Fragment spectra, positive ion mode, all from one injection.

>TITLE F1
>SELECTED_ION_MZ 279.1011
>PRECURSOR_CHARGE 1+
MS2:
{116.071, 11} = C5H10NO2+ (C5H9NO3S lost)
{128.071, 25} = C6H10NO2+ (C4H9NO3S lost)
{134.064, 18} = C5H12NOS+ (C5H7NO4 lost)
{136.076, 9} = C8H10NO+ (C2H9NO4S lost)
{145.032, 9} = C6H9O2S+ (C4H10N2O3 lost)
{176.074, 100} = C7H14NO2S+ (C3H5NO3 lost)
{202.053, 21} = C8H12NO3S+ (C2H7NO2 lost)
{204.069, 11} = C8H14NO3S+ (C2H5NO2 lost)
{231.098, 6} = C9H15N2O5+ (CH4S lost)
{261.091, 7} = C10H17N2O4S+ (H2O lost)
//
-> Likely formula C10H18N2O5S ([M+H]+, ion C10H19N2O5S+). Class: Carboxylic acids and derivatives. Observed at 39 s.

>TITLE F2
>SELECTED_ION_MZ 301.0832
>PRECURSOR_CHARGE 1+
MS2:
{126.092, 2} = C7H12NO+ (C3H6NNaO4S lost)
{144.066, 2} = C6H10NO3+ (C4H8NNaO2S lost)
{159.077, 7} = C6H11N2O3+ (C4H7NaO2S lost)
{187.108, 16} = C8H15N2O3+ (C2H3NaO2S lost)
{224.035, 2} = C8H11NNaO3S+ (C2H7NO2 lost)
{244.062, 12} = C8H15NNaO4S+ (C2H3NO lost)
{274.093, 2}
{283.073, 4} = C10H16N2NaO4S+ (H2O lost)
{283.091, 2}
{301.083, 100} = C10H18N2NaO5S+ precursor
//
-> Likely formula C10H18N2O5S ([M+Na]+, ion C10H18N2NaO5S+). Class: Carboxylic acids and derivatives. This ion alone may not settle the call. Observed at 46 s.

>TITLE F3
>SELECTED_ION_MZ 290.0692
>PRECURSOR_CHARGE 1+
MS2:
{116.107, 8}
{118.032, 11} = C4H8NOS+ (C7H8O5 lost)
{122.027, 100} = C3H8NO2S+ (C8H8O4 lost)
{127.039, 12} = C6H7O3+ (C5H9NO3S lost)
{146.027, 14} = C5H8NO2S+ (C6H8O4 lost)
{161.129, 6}
{164.038, 61} = C5H10NO3S+ (C6H6O3 lost)
{227.139, 4}
{254.150, 6}
//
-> Likely formula C11H15NO6S ([M+H]+, ion C11H16NO6S+). Class: Carboxylic acids and derivatives. Observed at 62 s.
Possible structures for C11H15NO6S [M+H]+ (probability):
CC(=O)NC(CSC1CC(=O)CC1C(=O)O)C(=O)O (in silico) (0.12)
CC(=O)NC(CSCC1C(=O)CC1C(=O)O)C(=O)O (0.06)
CC(=O)NC(CSC(C=CC=O)CC(=O)O)C(=O)O (in silico) (0.03)
not listed (0.79)

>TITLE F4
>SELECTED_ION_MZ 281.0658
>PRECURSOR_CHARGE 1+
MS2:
{111.044, 17} = C6H7O2+ (C7H6O5 lost)
{121.065, 12} = C8H9O+ (C5H4O6 lost)
{127.039, 13} = C6H7O3+ (C7H6O4 lost)
{149.024, 16} = C8H5O3+ (C5H8O4 lost)
{149.060, 99} = C9H9O2+ (C4H4O5 lost)
{191.034, 85} = C10H7O4+ (C3H6O3 lost)
{191.071, 86} = C11H11O3+ (C2H2O4 lost)
{219.066, 58} = C12H11O4+ (CH2O3 lost)
{263.055, 100} = C13H11O6+ (H2O lost)
{281.066, 18} = C13H13O7+ precursor
//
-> The ion is C13H13O7+. Observed at 102 s.

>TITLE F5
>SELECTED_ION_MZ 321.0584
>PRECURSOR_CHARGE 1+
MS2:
{149.060, 11} = C9H9O2+ (C4H5NaO6 lost)
{191.034, 12} = C10H7O4+ (C3H7NaO4 lost)
{191.071, 16} = C11H11O3+ (C2H3NaO5 lost)
{219.066, 13} = C12H11O4+ (CH3NaO4 lost)
{263.055, 52} = C13H11O6+ (H3NaO2 lost)
{277.069, 22} = C12H14NaO6+ (CO2 lost)
{281.066, 18} = C13H13O7+ (HNaO lost)
{303.048, 100} = C13H12NaO7+ (H2O lost)
{304.051, 10}
{321.059, 11} = C13H14NaO8+ precursor
//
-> Likely formula C13H14O8 ([M+Na]+, ion C13H14NaO8+). Observed at 102 s.

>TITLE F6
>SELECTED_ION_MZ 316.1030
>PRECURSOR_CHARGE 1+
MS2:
{111.044, 6} = C6H7O2+
{149.060, 9} = C9H9O2+ (C4H9NO6 lost)
{191.034, 12} = C10H7O4+ (C3H11NO4 lost)
{191.071, 20} = C11H11O3+ (C2H7NO5 lost)
{219.066, 12} = C12H11O4+ (CH7NO4 lost)
{237.076, 16} = C12H13O5+ (CH5NO3 lost)
{263.055, 100} = C13H11O6+ (2 H2O + NH3 lost)
{264.059, 8}
{281.066, 89} = C13H13O7+ (H2O + NH3 lost)
{282.069, 8}
//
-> The ion is C13H18NO8+. Observed at 102 s.

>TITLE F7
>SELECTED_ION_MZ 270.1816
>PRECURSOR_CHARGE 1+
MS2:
{126.092, 7} = C7H12NO+ (C6H12N2O2 lost)
{183.150, 5} = C10H19N2O+ (C3H5NO2 lost)
{210.160, 6} = C11H20N3O+ (C2H4O2 lost)
{211.144, 96} = C11H19N2O2+ (C2H5NO lost)
{212.148, 5}
{228.171, 81} = C11H22N3O2+ (C2H2O lost)
{229.175, 6}
{242.187, 4} = C12H24N3O2+ (CO lost)
{270.182, 100} = C13H24N3O3+ precursor
//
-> Likely formula C13H23N3O3 ([M+H]+, ion C13H24N3O3+). Class: Carboxylic acids and derivatives. Observed at 103 s.
Possible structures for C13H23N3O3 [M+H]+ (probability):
CC(=O)NCCCCC1NC(=O)C(C(C)C)NC1=O (in silico) (0.16)
not listed (0.84)

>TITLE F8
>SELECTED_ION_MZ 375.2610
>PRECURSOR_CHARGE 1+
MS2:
{102.092, 7} = C5H12NO+
{119.118, 4} = C5H15N2O+
{154.087, 4} = C8H12NO2+
{158.118, 6} = C8H16NO2+
{165.103, 10} = C9H13N2O+
{201.124, 73} = C9H17N2O3+ (C8H18N2O2 lost)
{202.127, 4}
{257.150, 100} = C12H21N2O4+ (C5H14N2O lost)
{258.153, 7}
{375.261, 43} = C17H35N4O5+ precursor
//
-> Likely formula C17H34N4O5 ([M+H]+, ion C17H35N4O5+). Observed at 111 s.
Possible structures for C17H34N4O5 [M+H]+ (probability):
CCC(=O)N(O)CCCCCNC(=O)CCC(=O)N(O)CCCCCN (in silico) (0.19)
not listed (0.81)

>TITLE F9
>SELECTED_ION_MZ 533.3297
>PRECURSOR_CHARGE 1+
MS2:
{130.086, 12} = C6H12NO2+
{187.108, 58} = C8H15N2O3+
{201.124, 38} = C9H17N2O3+
{229.119, 100}
{243.134, 27}
{291.203, 14} = C12H27N4O4+
{305.219, 39} = C13H29N4O4+
{387.224, 12} = C17H31N4O6+ (C6H14N2O2 lost)
{429.235, 16} = C19H33N4O7+ (C4H12N2O lost)
{533.330, 59} = C23H45N6O8+ precursor
//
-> Likely formula C23H44N6O8 ([M+H]+, ion C23H45N6O8+). Class: Fatty Acyls. Observed at 116 s.

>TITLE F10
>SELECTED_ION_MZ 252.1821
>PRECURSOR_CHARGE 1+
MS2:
{193.134, 65} = C11H17N2O+ (CH5N3 lost)
{194.137, 3}
{235.156, 16} = C12H19N4O+ (NH3 lost)
{252.182, 100} = C12H22N5O+ precursor
//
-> Likely formula C12H21N5O ([M+H]+, ion C12H22N5O+). Observed at 117 s.
Possible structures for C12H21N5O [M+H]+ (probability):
Arglecin, CC(C)Cc1ncc(CCCNC(=N)N)[nH]c1=O (0.21)
CC(C)C1C(=O)C(CCCNC(=N)N)=NC=C1N (0.08)
C=C1NC(CCCN=C(N)N)C(=O)N2CCCC12 (in silico) (0.03)
not listed (0.68)

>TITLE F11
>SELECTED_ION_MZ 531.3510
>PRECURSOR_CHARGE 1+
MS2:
{185.129, 10} = C9H17N2O2+
{187.108, 6} = C8H15N2O3+
{201.124, 17} = C9H17N2O3+
{227.139, 100} = C11H19N2O3+
{228.143, 8}
{289.224, 8} = C13H29N4O3+
{305.219, 27} = C13H29N4O4+
{345.250, 5} = C16H33N4O4+ (C8H14N2O3 lost)
{427.256, 7} = C20H35N4O6+ (C4H12N2O lost)
{531.351, 41} = C24H47N6O7+ precursor
//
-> Likely formula C24H46N6O7 ([M+H]+, ion C24H47N6O7+). Class: Fatty Acyls. Observed at 122 s.
Possible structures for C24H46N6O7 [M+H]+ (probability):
CC(=O)NCCCCCNC(=O)CCC(=O)N(O)CCCCCNC(=O)CCC(=O)N(O)CCCCN (in silico) (0.07)
CC(=O)N(O)CCCCCNC(=O)CCC(=O)N(O)CCCCCNC(=O)CCC(=O)NCCCCN (in silico) (0.05)
not listed (0.88)

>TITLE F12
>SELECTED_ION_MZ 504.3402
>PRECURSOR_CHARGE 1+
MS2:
{100.039, 12} = C4H6NO2+
{168.102, 13} = C9H14NO2+
{184.097, 15} = C9H14NO3+
{186.113, 98} = C9H16NO3+
{201.124, 89} = C9H17N2O3+
{277.191, 11} = C16H25N2O2+
{305.187, 10}
{319.235, 92} = C14H31N4O4+ (C9H15NO3 lost)
{386.229, 55} = C18H32N3O6+ (C5H14N2O lost)
{504.341, 100} = C23H46N5O7+ precursor
//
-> Likely formula C23H45N5O7 ([M+H]+, ion C23H46N5O7+). Class: Fatty Acyls. Observed at 125 s.
Possible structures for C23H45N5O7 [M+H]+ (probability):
NCCCCCN(O)C(=O)CCC(=O)NCCCCCN(O)C(=O)CCC(=O)NCCCCCO (in silico) (0.16)
not listed (0.84)

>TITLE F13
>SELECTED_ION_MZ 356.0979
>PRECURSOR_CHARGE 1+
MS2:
{127.039, 5} = C6H7O3+
{138.055, 12} = C7H8NO2+
{151.076, 6} = C9H11O2+
{156.066, 100} = C7H10NO3+
{157.069, 5}
{184.061, 6} = C8H10NO4+ (C7H8O5 lost)
{202.071, 22} = C8H12NO5+ (C7H6O4 lost)
{210.113, 8} = C11H16NO3+ (C4H2O6 lost)
{292.082, 5} = C14H14NO6+ (CH2O2 + H2O lost)
{310.093, 40} = C14H16NO7+ (CH2O2 lost)
//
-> Likely formula C15H17NO9 ([M+H]+, ion C15H18NO9+). Class: Carboxylic acids and derivatives. Observed at 127 s.

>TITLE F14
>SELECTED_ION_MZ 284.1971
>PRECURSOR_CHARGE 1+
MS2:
{126.092, 9} = C7H12NO+ (C7H14N2O2 lost)
{197.165, 4} = C11H21N2O+ (C3H5NO2 lost)
{224.176, 7} = C12H22N3O+ (C2H4O2 lost)
{225.160, 100} = C12H21N2O2+ (C2H5NO lost)
{226.164, 6}
{242.187, 83} = C12H24N3O2+ (C2H2O lost)
{243.191, 6}
{256.202, 8} = C13H26N3O2+ (CO lost)
{266.187, 5} = C14H24N3O2+ (H2O lost)
{284.197, 100} = C14H26N3O3+ precursor
//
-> Likely formula C14H25N3O3 ([M+H]+, ion C14H26N3O3+). Observed at 135 s.
Possible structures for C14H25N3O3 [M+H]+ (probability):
CC(=O)NCCCCC1NC(=O)C(CC(C)C)NC1=O (in silico) (0.13)
not listed (0.87)

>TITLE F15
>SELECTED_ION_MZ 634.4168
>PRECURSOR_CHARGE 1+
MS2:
{132.102, 40} = C6H14NO2+
{202.144, 100} = C10H20NO3+
{252.196, 33} = C15H26NO2+
{270.207, 23} = C15H28NO3+
{368.244, 26} = C20H34NO5+
{407.179, 21} = C17H29NO10+•
{544.364, 29} = C32H50NO6+ (H10O5 lost)
{562.375, 35} = C32H52NO7+ (H8O4 lost)
{580.385, 59} = C32H54NO8+ (3 H2O lost)
{598.396, 57} = C32H56NO9+ (2 H2O lost)
//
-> Likely formula C32H59NO11 ([M+H]+, ion C32H60NO11+). Class: Fatty Acyls. Observed at 138 s.
Possible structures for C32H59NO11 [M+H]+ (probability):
CCC(=O)CC(O)CC(O)CC(O)C=CCC(O)CC(O)CC(O)CC(O)C=CCC(O)CC(O)CCCNC(=O)C(C)C (in silico) (0.08)
C=CCC(O)C(C)C(=O)CC(O)CC(O)CC(O)C=CCC(O)CC(O)CC(O)CC(O)C=CCC(O)CC(O)CCCN (0.06)
not listed (0.86)

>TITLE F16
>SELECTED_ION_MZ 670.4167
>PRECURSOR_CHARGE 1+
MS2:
{132.102, 33} = C6H14NO2+
{202.144, 100} = C10H20NO3+
{252.196, 25} = C15H26NO2+
{598.371, 30}
{616.385, 52} = C35H54NO8+ (3 H2O lost)
{634.396, 86} = C35H56NO9+ (2 H2O lost)
{635.398, 25}
{652.407, 81} = C35H58NO10+ (H2O lost)
{653.409, 22}
{670.418, 74} = C35H60NO11+ precursor
//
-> Ion formula probably C35H60NO11+. Observed at 139 s.

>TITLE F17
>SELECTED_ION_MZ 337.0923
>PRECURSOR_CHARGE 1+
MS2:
{127.039, 47} = C6H7O3+
{135.044, 58} = C8H7O2+
{165.055, 49} = C9H9O3+ (C7H8O5 lost)
{193.050, 50} = C10H9O4+ (C6H8O4 lost)
{205.050, 33} = C11H9O4+ (C5H8O4 lost)
{261.076, 49} = C14H13O5+ (C2H4O3 lost)
{263.092, 34} = C14H15O5+ (C2H2O3 lost)
{301.071, 34} = C16H13O6+ (2 H2O lost)
{319.082, 100} = C16H15O7+ (H2O lost)
{337.092, 56} = C16H17O8+ precursor
//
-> Likely formula C16H16O8 ([M+H]+, ion C16H17O8+). Observed at 146 s.

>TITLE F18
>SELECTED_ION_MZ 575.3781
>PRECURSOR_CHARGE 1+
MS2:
{187.108, 14} = C8H15N2O3+
{201.124, 100} = C9H17N2O3+
{229.119, 46}
{243.135, 12}
{257.150, 80}
{319.235, 53} = C14H31N4O4+
{347.230, 10}
{401.240, 14} = C18H33N4O6+ (C8H18N2O2 lost)
{457.266, 14} = C21H37N4O7+ (C5H14N2O lost)
{575.378, 67} = C26H51N6O8+ precursor
//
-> Likely formula C26H50N6O8 ([M+H]+, ion C26H51N6O8+). Class: Fatty Acyls. Observed at 150 s.
Possible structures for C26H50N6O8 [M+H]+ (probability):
CCC(=O)N(O)CCCCCNC(=O)CCC(=O)N(O)CCCCCNC(=O)CCC(=O)N(O)CCCCCN (0.48)
CC(=O)N(O)CCCCCCNC(=O)CCC(=O)N(O)CCCCCNC(=O)CCC(=O)N(O)CCCCCN (in silico) (0.04)
not listed (0.48)

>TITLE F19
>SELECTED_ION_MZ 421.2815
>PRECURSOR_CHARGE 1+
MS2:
{185.129, 24} = C9H17N2O2+
{201.124, 7} = C9H17N2O3+
{204.139, 11} = C13H18NO+
{303.171, 100} = C17H23N2O3+ (C5H14N2O lost)
{304.174, 9}
{421.281, 37} = C22H37N4O4+ precursor
//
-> Likely formula C22H36N4O4 ([M+H]+, ion C22H37N4O4+). Class: Benzene and substituted derivatives. Observed at 163 s.
Possible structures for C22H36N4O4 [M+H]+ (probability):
NCCCCCN(O)C(=O)CCC(=O)NCCCCCNC(=O)Cc1ccccc1 (in silico) (0.20)
not listed (0.80)

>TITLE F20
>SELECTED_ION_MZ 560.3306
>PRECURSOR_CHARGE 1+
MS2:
{100.076, 15} = C5H10NO+
{161.129, 11} = C7H17N2O2+
{171.065, 15} = C8H11O4+
{182.081, 11} = C9H12NO3+
{200.092, 100} = C9H14NO4+
{201.124, 51} = C9H17N2O3+
{227.139, 25} = C11H19N2O3+
{243.134, 12} = C11H19N2O4+
{301.140, 8} = C13H21N2O6+
{361.245, 31} = C16H33N4O5+ (C9H13NO4 lost)
//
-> Likely formula C25H45N5O9 ([M+H]+, ion C25H46N5O9+). Observed at 164 s.
Possible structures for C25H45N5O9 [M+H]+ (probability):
CC(=O)NCCCCCN(O)C(=O)CCC(=O)NCCCCCN(O)C(=O)CCC(=O)NC(C(=O)O)C(C)C (in silico) (0.05)
CC(=O)NCCCCCN(O)C(=O)CCC(=O)NCCCCCN(O)C(=O)CCC(=O)NCCCCC(=O)O (in silico) (0.05)
CC(=O)N(O)CCCCCNC(=O)CCC(=O)N(O)CCCCCNC(=O)CCC(=O)N(O)CCCCC=O (in silico) (0.04)
not listed (0.86)

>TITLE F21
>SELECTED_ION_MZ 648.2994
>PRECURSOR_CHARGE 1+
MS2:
{213.087, 44}
{270.109, 46}
{338.146, 70}
{341.182, 20}
{366.141, 100}
{384.152, 34} = C15H22N5O7+
{438.198, 28} = C19H28N5O7+
{455.225, 39}
{465.210, 26}
{483.220, 33} = C20H31N6O8+ (C9H11NO2 lost)
//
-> Likely formula C29H41N7O10 ([M+H]+, ion C29H42N7O10+). Observed at 165 s.

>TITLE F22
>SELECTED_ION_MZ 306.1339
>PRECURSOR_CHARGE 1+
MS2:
{121.065, 14} = C8H9O+ (C8H11NO4 lost)
{180.102, 15} = C10H14NO2+ (C6H6O3 lost)
{237.076, 4} = C12H13O5+ (C4H7N lost)
{247.097, 58} = C14H15O4+ (C2H5NO lost)
{248.100, 5}
{264.123, 100} = C14H18NO4+ (C2H2O lost)
{265.071, 11}
{265.127, 8}
{306.134, 57} = C16H20NO5+ precursor
//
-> Likely formula C16H19NO5 ([M+H]+, ion C16H20NO5+). Observed at 166 s.

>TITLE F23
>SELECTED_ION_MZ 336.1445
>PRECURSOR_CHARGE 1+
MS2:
{151.076, 61} = C9H11O2+ (C8H11NO4 lost)
{163.076, 5} = C10H11O2+ (C7H11NO4 lost)
{168.102, 28} = C9H14NO2+ (C8H8O4 lost)
{180.102, 46} = C10H14NO2+ (C7H8O4 lost)
{193.086, 7} = C11H13O3+ (C6H9NO3 lost)
{210.113, 100} = C11H16NO3+ (C6H6O3 lost)
{211.116, 7}
{222.113, 19} = C12H16NO3+ (C5H6O3 lost)
{277.108, 7} = C15H17O5+ (C2H5NO lost)
{294.134, 12} = C15H20NO5+ (C2H2O lost)
//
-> The ion is C17H22NO6+. Observed at 166 s.

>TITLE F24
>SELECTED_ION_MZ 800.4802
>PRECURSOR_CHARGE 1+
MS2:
{114.092, 20} = C6H12NO+
{132.102, 39} = C6H14NO2+
{166.123, 23} = C10H16NO+
{202.144, 100} = C10H20NO3+
{252.196, 35} = C15H26NO2+
{270.207, 18} = C15H28NO3+
{368.244, 27} = C20H34NO5+
{728.439, 22} = C41H62NO10+ (H8O4 lost)
{746.448, 40} = C41H64NO11+ (3 H2O lost)
{764.460, 39} = C41H66NO12+ (2 H2O lost)
//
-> Likely formula C41H69NO14 ([M+H]+, ion C41H70NO14+). Class: Fatty Acyls. Observed at 169 s.

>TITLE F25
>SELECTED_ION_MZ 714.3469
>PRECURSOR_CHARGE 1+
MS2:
{159.092, 67} = C10H11N2+
{213.087, 11}
{217.119, 27}
{282.109, 7}
{284.140, 11} = C16H18N3O2+
{381.157, 8}
{399.167, 100}
{400.170, 14}
{470.241, 10}
{498.235, 22}
//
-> Likely formula C34H47N7O10 ([M+H]+, ion C34H48N7O10+). Class: Polypeptides. Observed at 176 s.
Possible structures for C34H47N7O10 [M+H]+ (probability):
CC(C)C(NC(=O)C(Cc1c[nH]c2ccccc12)NC(=O)C1CCCN1C(=O)C(N)CC(=O)O)C(=O)N1CCCC1C(=O)NC(C(=O)O)C(C)O (in silico) (0.10)
not listed (0.90)

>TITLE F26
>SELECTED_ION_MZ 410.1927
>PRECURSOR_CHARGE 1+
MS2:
{102.091, 14} = C5H12NO+
{119.118, 14} = C5H15N2O+
{203.139, 25} = C9H19N2O3+
{211.108, 23} = C10H15N2O3+ (C9H13NO4 lost)
{229.119, 52} = C10H17N2O4+ (C9H11NO3 lost)
{237.160, 100} = C13H21N2O2+ (C6H7NO5 lost)
{274.140, 56} = C11H20N3O5+ (C8H8O2 lost)
{275.124, 31} = C11H19N2O6+ (C8H9NO lost)
{321.181, 14} = C17H25N2O4+ (C2H3NO3 lost)
{347.161, 61} = C18H23N2O5+ (CH5NO2 lost)
//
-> Likely formula C19H27N3O7 ([M+H]+, ion C19H28N3O7+). Observed at 177 s.

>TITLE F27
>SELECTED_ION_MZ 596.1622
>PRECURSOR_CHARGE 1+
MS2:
{191.034, 91} = C10H7O4+
{235.061, 41} = C12H11O5+
{237.076, 69} = C12H13O5+
{239.092, 39} = C12H15O5+
{263.055, 40} = C13H11O6+
{281.066, 42} = C13H13O7+
{409.128, 50} = C23H21O7+ (C3H9NO8 lost)
{499.124, 74} = C25H23O11+ (CH7NO4 lost)
{525.104, 90} = C26H21O12+ (H9NO3 lost)
{543.114, 100} = C26H23O13+ (2 H2O + NH3 lost)
//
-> Likely formula C26H26O15 ([M+NH4]+, ion C26H30NO15+). Observed at 190 s.

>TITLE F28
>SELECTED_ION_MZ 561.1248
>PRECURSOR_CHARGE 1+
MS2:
{111.044, 22} = C6H7O2+
{191.034, 100} = C10H7O4+
{219.066, 26} = C12H11O4+
{233.045, 23} = C12H9O5+
{237.076, 84} = C12H13O5+
{238.084, 25} = C12H14O5+•
{261.040, 28} = C13H9O6+
{263.055, 52} = C13H11O6+
{265.071, 28} = C13H13O6+
{279.050, 31} = C13H11O7+
//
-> The ion is C26H25O14+. Observed at 190 s.

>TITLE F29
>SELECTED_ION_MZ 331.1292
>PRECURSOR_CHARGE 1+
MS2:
{132.045, 53} = C8H6NO+ (C9H13NO4 lost)
{208.076, 56} = C14H10NO+ (C3H9NO4 lost)
{225.103, 50} = C14H13N2O+ (C3H6O4 lost)
{250.087, 37} = C16H12NO2+ (CH7NO3 lost)
{253.097, 26} = C15H13N2O2+ (C2H6O3 lost)
{267.113, 100} = C16H15N2O2+ (CH2O2 + H2O lost)
{268.097, 30} = C16H14NO3+ (CH5NO2 lost)
{285.124, 85} = C16H17N2O3+ (CH2O2 lost)
{295.108, 43} = C17H15N2O3+ (2 H2O lost)
{313.119, 56} = C17H17N2O4+ (H2O lost)
//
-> Likely formula C17H18N2O5 ([M+H]+, ion C17H19N2O5+). Observed at 190 s.

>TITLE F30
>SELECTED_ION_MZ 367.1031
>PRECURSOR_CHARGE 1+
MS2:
{115.039, 10} = C5H7O3+
{181.050, 6} = C9H9O4+ (C8H10O5 lost)
{223.061, 29} = C11H11O5+ (C6H8O4 lost)
{235.061, 31} = C12H11O5+ (C5H8O4 lost)
{241.071, 28} = C11H13O6+ (C6H6O3 lost)
{253.071, 45} = C12H13O6+ (C5H6O3 lost)
{321.098, 13} = C16H17O7+ (CH2O2 lost)
{331.082, 18} = C17H15O7+ (2 H2O lost)
{349.092, 49} = C17H17O8+ (H2O lost)
{367.103, 100} = C17H19O9+ precursor
//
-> Likely formula C17H18O9 ([M+H]+, ion C17H19O9+). Observed at 195 s.

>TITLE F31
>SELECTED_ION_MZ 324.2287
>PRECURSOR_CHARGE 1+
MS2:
{102.091, 18} = C5H12NO+
{126.092, 5} = C7H12NO+ (C10H18N2O2 lost)
{161.129, 100} = C7H17N2O2+ (C10H13NO lost)
{279.171, 71} = C15H23N2O3+ (C2H7N lost)
{280.174, 6}
//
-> C17H30N3O3+ fits the precursor and fragments; [M+H]+ of C17H29N3O3. Structure not assigned. Observed at 199 s.

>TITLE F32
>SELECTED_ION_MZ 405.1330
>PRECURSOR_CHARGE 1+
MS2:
{155.082, 7} = C7H11N2O2+
{228.135, 19} = C10H18N3O3+ (C9H4ClNO lost)
{233.048, 30} = C12H10ClN2O+ (C7H12N2O3 lost)
{278.070, 40} = C13H13ClN3O2+ (C6H9NO2 lost)
{306.065, 19} = C14H13ClN3O3+ (C5H9NO lost)
{331.133, 24} = C17H20ClN4O+ (C2H2O3 lost)
{336.075, 100} = C15H15ClN3O4+ (C4H7N lost)
{337.079, 13}
{387.122, 16} = C19H20ClN4O3+ (H2O lost)
{405.133, 9} = C19H22ClN4O4+ precursor
//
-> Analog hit: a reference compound | Cn1cc(C2=NC(C)(C(=O)NC(C(=O)O)C3CCCN3)CO2)c2c(O)cc(Cl)cc21 | [M+H]+ | delta -30.0106 | -CH2O. That gives C19H21ClN4O4 ([M+H]+). The scaffold is a hypothesis. Observed at 213 s.

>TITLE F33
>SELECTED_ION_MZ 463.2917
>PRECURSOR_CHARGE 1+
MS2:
{185.129, 28} = C9H17N2O2+
{201.124, 5} = C9H17N2O3+
{204.139, 15} = C13H18NO+
{227.139, 6} = C11H19N2O3+
{243.134, 5} = C11H19N2O4+
{303.171, 100} = C17H23N2O3+ (C7H16N2O2 lost)
{304.174, 12}
//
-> Likely formula C24H38N4O5 ([M+H]+, ion C24H39N4O5+). Observed at 214 s.
Possible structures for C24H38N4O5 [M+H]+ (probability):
CC(=O)NCCCCCN(O)C(=O)CCC(=O)NCCCCCNC(=O)Cc1ccccc1 (in silico) (0.10)
CC(=O)N(O)CCCCCNC(=O)CCC(=O)N(O)CCCCc1cccc(CC2CC2)n1 (0.09)
not listed (0.81)

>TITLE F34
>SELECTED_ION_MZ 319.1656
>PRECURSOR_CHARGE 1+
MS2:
{100.040, 7} = C4H6NO2+
{102.092, 30} = C5H12NO+
{154.087, 10} = C8H12NO2+ (C9H11NO2 lost)
{165.103, 10} = C9H13N2O+ (C8H10O3 lost)
{201.124, 100} = C9H17N2O3+ (C8H6O lost)
{202.127, 5}
{220.134, 19} = C13H18NO2+ (C4H5NO2 lost)
//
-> Likely formula C17H22N2O4 ([M+H]+, ion C17H23N2O4+). Class: Benzene and substituted derivatives. Observed at 222 s.
Possible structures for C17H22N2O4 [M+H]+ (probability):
Terragine B, O=C(Cc1ccccc1)N(O)CCCCCN1C(=O)CCC1=O (0.31)
not listed (0.69)

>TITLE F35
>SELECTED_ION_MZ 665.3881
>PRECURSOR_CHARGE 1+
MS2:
{147.113, 5} = C6H15N2O2+
{201.124, 100} = C9H17N2O3+
{202.127, 5}
{283.129, 5}
{319.166, 57}
{320.169, 6}
{347.229, 26} = C15H31N4O5+
{401.240, 7} = C18H33N4O6+
//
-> Likely formula C32H52N6O9 ([M+H]+, ion C32H53N6O9+). Observed at 227 s.

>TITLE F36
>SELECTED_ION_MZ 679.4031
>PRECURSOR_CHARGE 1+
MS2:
{161.129, 10} = C7H17N2O2+
{185.098, 9}
{201.124, 100} = C9H17N2O3+
{202.127, 6}
{283.129, 5}
{319.166, 57}
{320.169, 6}
{361.245, 28} = C16H33N4O5+
{401.240, 9} = C18H33N4O6+
{435.096, 5}
//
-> Likely formula C33H54N6O9 ([M+H]+, ion C33H55N6O9+). Class: Benzene and substituted derivatives. Observed at 234 s.
Possible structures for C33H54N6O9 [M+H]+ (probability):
CC(=O)N(O)CCCCCNC(=O)CCC(=O)N(O)CCCCCNC(=O)CCC(=O)N(O)CCCCCNC(=O)Cc1ccccc1 (0.23)
CC(=O)NCCCCCN(O)C(=O)CCC(=O)NCCCCCN(O)C(=O)CCC(=O)NCCCCCN(O)C(=O)Cc1ccccc1 (in silico) (0.03)
not listed (0.74)

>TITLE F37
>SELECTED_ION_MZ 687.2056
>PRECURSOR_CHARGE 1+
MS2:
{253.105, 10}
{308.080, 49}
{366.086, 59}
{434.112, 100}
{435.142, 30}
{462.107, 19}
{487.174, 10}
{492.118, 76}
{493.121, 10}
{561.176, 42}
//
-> Unknown. Observed at 238 s.

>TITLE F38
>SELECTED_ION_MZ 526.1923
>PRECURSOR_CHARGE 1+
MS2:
{127.039, 41} = C6H7O3+
{145.050, 42} = C6H9O4+
{158.060, 67} = C10H8NO+
{218.081, 40} = C12H12NO3+
{242.082, 57} = C14H12NO3+
{258.113, 100} = C15H16NO3+
{260.092, 60} = C14H14NO4+
{314.103, 38} = C17H16NO5+
{328.118, 37} = C18H18NO5+ (C6H14O7 lost)
{346.129, 39} = C18H20NO6+ (C6H12O6 lost)
//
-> Likely formula C24H31NO12 ([M+H]+, ion C24H32NO12+). Observed at 246 s.

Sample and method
Organism or sample type: Streptomyces sp.
Instrument: Q Exactive
Material: culture extract
Medium: ISP-2 agar
Extract: methanol
Time: 14 days
Method: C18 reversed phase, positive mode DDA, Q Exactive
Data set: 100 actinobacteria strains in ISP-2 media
Keywords: Streptomyces, Natural Products, Actinobacteria
